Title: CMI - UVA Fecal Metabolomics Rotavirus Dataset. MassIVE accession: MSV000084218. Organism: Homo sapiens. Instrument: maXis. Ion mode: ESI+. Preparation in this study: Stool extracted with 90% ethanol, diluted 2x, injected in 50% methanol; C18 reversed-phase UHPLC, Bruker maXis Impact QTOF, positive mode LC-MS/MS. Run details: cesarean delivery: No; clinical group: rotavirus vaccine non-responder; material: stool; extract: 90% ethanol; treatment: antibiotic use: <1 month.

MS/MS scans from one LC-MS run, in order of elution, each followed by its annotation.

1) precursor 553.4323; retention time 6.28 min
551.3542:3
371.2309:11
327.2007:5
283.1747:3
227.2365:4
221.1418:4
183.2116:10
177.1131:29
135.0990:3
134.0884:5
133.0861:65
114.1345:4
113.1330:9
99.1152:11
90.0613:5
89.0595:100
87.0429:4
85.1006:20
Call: Likely formula C29H60O9 ([M+H]+, ion C29H61O9+). Confidence 0.92.
Assigned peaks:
- 327.2007 = C14H31O8+
- 227.2365 = C15H31O+
- 183.2116 = C13H27+
- 177.1131 = C8H17O4+
- 133.0861 = C6H13O3+
- 113.1330 = C8H17+
- 89.0595 = C4H9O2+
- 85.1006 = C6H13+
Possible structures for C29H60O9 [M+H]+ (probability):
- CCCCCCCCCCCCCOCCOCCOCCOCCOCCOCCOCCOCCO 36%
- CC(C)CCCCCCCCCCOCCOCCOCCOCCOCCOCCOCCOCCO 5%
- other 59%

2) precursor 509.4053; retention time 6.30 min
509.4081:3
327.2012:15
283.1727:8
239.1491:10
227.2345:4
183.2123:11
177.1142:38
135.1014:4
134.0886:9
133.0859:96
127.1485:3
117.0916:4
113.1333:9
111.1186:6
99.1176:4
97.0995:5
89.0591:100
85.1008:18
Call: Likely formula C27H56O8 ([M+H]+, ion C27H57O8+). Class: Organooxygen compounds. Confidence 0.97.
Assigned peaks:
- 509.4081 = C27H57O8+ (precursor)
- 327.2012 = C14H31O8+ loss of C13H26
- 239.1491 = C10H23O6+
- 117.0916 = C6H13O2+
- 113.1333 = C8H17+
- 85.1008 = C6H13+
Possible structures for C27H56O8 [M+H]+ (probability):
- CCCCCCCCCCCCCOCCOCCOCCOCCOCCOCCOCCO 13%
- CC(C)CCCCCCCCCCOCCOCCOCCOCCOCCOCCOCCO 9%
- other 78%

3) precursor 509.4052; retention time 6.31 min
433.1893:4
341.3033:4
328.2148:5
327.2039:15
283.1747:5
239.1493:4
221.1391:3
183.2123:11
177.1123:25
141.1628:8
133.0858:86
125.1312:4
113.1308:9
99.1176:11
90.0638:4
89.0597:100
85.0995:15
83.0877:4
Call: Likely formula C27H56O8 ([M+H]+, ion C27H57O8+). Confidence 0.96.
Assigned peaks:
- 283.1747 = C12H27O7+
- 99.1176 = C7H15+
Possible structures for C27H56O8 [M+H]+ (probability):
- CCCCCCCCCCCCCOCCOCCOCCOCCOCCOCCOCCO 13%
- CC(C)CCCCCCCCCCOCCOCCOCCOCCOCCOCCOCCO 9%
- other 78%

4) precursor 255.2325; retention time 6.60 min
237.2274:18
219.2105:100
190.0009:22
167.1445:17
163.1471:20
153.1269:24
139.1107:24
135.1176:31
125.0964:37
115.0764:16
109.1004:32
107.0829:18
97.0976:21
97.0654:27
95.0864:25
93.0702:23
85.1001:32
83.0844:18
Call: Composition C16H31O2+; not identified further. Confidence 1.00.
Assigned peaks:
- 219.2105 = C16H27+ loss of 2 H2O
- 153.1269 = C10H17O+ loss of C6H14O
- 135.1176 = C10H15+ loss of C6H16O2
- 125.0964 = C8H13O+ loss of C8H18O
- 109.1004 = C8H13+ loss of C8H18O2
- 97.0654 = C6H9O+ loss of C10H22O
- 95.0864 = C7H11+ loss of C9H20O2
- 93.0702 = C7H9+ loss of C9H22O2

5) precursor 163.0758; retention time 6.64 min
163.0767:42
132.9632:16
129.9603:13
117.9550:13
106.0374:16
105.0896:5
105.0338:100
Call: Likely formula C10H10O2 ([M+H]+, ion C10H11O2+). Confidence 0.98.
Assigned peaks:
- 163.0767 = C10H11O2+ (precursor)
- 105.0338 = C7H5O+ loss of C3H6O
Possible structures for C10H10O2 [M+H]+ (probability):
- Benzoylacetone, CC(=O)CC(=O)c1ccccc1 26%
- Allyl benzoate, C=CCOC(=O)c1ccccc1 11%
- 1-(7-methoxycyclohepta-1,3,4,6-tetraen-1-yl)ethanone, COC1=CC=C=CC=C1C(C)=O 7%
- other 56%

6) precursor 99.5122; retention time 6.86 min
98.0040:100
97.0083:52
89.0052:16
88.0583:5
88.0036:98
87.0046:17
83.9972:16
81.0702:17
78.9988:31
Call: Unassigned.

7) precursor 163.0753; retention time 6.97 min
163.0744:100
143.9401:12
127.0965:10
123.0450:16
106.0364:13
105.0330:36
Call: Composition C10H11O2+; not identified further. May be an in-source fragment. Confidence 0.92.
Assigned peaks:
- 163.0744 = C10H11O2+ (precursor)
- 123.0450 = C7H7O2+ loss of C3H4
- 105.0330 = C7H5O+ loss of C3H6O

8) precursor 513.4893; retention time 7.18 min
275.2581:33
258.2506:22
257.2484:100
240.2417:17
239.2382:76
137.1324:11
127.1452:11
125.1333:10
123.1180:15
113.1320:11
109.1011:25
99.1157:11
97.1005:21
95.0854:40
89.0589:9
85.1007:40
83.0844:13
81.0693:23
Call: Composition C32H65O4+; not identified further. Confidence 1.00.
Assigned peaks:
- 275.2581 = C16H35O3+
- 257.2484 = C16H33O2+
- 137.1324 = C10H17+
- 125.1333 = C9H17+
- 113.1320 = C8H17+
- 109.1011 = C8H13+
- 97.1005 = C7H13+
- 95.0854 = C7H11+
- 85.1007 = C6H13+
- 81.0693 = C6H9+

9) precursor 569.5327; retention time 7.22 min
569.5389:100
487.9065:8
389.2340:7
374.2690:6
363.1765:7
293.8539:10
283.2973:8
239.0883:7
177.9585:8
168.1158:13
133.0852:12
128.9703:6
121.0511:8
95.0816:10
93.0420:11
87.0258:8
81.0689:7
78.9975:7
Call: No annotation.

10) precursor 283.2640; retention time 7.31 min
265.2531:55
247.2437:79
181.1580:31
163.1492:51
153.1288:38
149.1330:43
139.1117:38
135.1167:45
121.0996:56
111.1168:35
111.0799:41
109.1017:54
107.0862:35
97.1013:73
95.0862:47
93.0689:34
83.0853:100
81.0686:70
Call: Composition C18H35O2+; not identified further. Confidence 1.00.
Assigned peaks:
- 265.2531 = C18H33O+ loss of H2O
- 181.1580 = C12H21O+ loss of C6H14O
- 149.1330 = C11H17+ loss of C7H18O2
- 139.1117 = C9H15O+ loss of C9H20O
- 135.1167 = C10H15+ loss of C8H20O2
- 111.1168 = C8H15+ loss of C10H20O2
- 111.0799 = C7H11O+ loss of C11H24O
- 109.1017 = C8H13+ loss of C10H22O2
- 107.0862 = C8H11+ loss of C10H24O2
- 97.1013 = C7H13+ loss of C11H22O2
- 95.0862 = C7H11+ loss of C11H24O2
- 83.0853 = C6H11+

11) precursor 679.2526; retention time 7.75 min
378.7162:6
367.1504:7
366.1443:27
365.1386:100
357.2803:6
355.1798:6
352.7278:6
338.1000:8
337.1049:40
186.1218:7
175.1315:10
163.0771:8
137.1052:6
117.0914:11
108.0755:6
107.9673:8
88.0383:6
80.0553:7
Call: Not annotated.

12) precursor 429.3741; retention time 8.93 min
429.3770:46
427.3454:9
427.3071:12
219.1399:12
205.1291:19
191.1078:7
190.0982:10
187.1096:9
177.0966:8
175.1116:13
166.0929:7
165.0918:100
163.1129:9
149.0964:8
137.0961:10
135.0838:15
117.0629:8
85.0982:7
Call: Composition C29H49O2+; not identified further. Confidence 0.97.
Assigned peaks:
- 429.3770 = C29H49O2+ (precursor)
- 175.1116 = C12H15O+
- 165.0918 = C10H13O2+
- 149.0964 = C10H13O+
- 137.0961 = C9H13O+
